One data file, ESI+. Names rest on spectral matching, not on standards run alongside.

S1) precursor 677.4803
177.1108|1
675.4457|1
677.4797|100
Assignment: Likely formula C34H70O11 ([M+Na]+, ion C34H70NaO11+). Class: Organooxygen compounds. This ion alone may not settle the call. Estimated probability 0.92. Eluted at 557 s.

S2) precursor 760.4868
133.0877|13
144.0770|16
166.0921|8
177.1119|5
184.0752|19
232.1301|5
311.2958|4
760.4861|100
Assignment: Formula only (level 4): ion C43H71NO8P+; adduct uncertain. Eluted at 580 s.

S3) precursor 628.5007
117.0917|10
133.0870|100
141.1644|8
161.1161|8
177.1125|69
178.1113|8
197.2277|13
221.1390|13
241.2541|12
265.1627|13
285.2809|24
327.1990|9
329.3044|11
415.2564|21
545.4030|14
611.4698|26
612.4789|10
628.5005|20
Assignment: Fragments: 611.4698 C32H67O10+, 415.2564 C18H39O10+, 285.2809 C18H37O2+, 177.1125 C8H17O4+. Likely formula C32H66O10 ([M+NH4]+, ion C32H70NO10+). Estimated probability 0.99. Eluted at 562 s.
Ranked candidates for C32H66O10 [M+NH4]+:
0.49 CCCCCCCCCCCCCCOCCOCCOCCOCCOCCOCCOCCOCCOCCO
0.51 none of these

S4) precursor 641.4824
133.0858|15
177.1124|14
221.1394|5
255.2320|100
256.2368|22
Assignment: Composition C33H69O11+; not identified further. This ion alone may not settle the call. Estimated probability 0.95. Eluted at 534 s.

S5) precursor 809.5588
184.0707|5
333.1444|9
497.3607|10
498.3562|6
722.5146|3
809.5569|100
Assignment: Not annotated. Eluted at 556 s.

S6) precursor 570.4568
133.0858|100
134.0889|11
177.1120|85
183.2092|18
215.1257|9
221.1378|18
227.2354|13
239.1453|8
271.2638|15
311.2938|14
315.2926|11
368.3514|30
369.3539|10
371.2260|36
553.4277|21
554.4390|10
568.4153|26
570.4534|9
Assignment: Main product ions: 553.4277 C29H61O9+, 371.2260 C16H35O9+, 177.1120 C8H17O4+. Likely formula C29H60O9 ([M+NH4]+, ion C29H64NO9+). Estimated probability 0.98. Eluted at 535 s.
Ranked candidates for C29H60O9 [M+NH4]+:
0.28 CCCCCCCCCCCCCOCCOCCOCCOCCOCCOCCOCCOCCO
0.10 CC(C)CCCCCCCCCCOCCOCCOCCOCCOCCOCCOCCOCCO
0.62 none of these

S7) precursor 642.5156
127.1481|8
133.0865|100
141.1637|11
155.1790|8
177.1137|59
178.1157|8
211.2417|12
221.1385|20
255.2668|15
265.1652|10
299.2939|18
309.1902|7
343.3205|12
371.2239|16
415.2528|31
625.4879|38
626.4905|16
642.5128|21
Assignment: Likely formula C33H68O10 ([M+NH4]+, ion C33H72NO10+). Estimated probability 0.99. Eluted at 590 s.
Ranked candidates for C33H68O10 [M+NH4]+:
0.45 CCCCCCCCCCCCCCCOCCOCCOCCOCCOCCOCCOCCOCCOCCO
0.55 none of these

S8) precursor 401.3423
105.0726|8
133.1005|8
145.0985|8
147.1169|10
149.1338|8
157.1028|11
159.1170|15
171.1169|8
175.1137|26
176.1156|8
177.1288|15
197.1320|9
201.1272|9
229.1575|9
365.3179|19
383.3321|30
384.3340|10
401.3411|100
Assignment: The precursor loses H2O (water) to 383.3321, H4O2 (two waters) to 365.3179. [M+H]+ of C27H44O2. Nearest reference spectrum 7-Oxocholesterol, CC(C)CCCC(C)C1CCC2C3C(=O)C=C4CC(O)CCC4(C)C3CCC12C; the fit is partial, so an isomer is as likely. Eluted at 641 s.

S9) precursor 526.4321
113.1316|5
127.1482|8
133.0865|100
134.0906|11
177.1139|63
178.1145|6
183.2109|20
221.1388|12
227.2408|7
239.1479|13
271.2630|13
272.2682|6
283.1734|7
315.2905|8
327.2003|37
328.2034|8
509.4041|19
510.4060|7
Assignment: Composition C27H60NO8+; not identified further. Estimated probability 1.00. Eluted at 538 s.

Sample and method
Study organism: Homo sapiens
Instrument: maXis
Preparation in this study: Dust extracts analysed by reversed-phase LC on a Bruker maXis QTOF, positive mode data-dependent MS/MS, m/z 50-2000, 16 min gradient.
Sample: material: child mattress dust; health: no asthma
Project: Mattress Dust
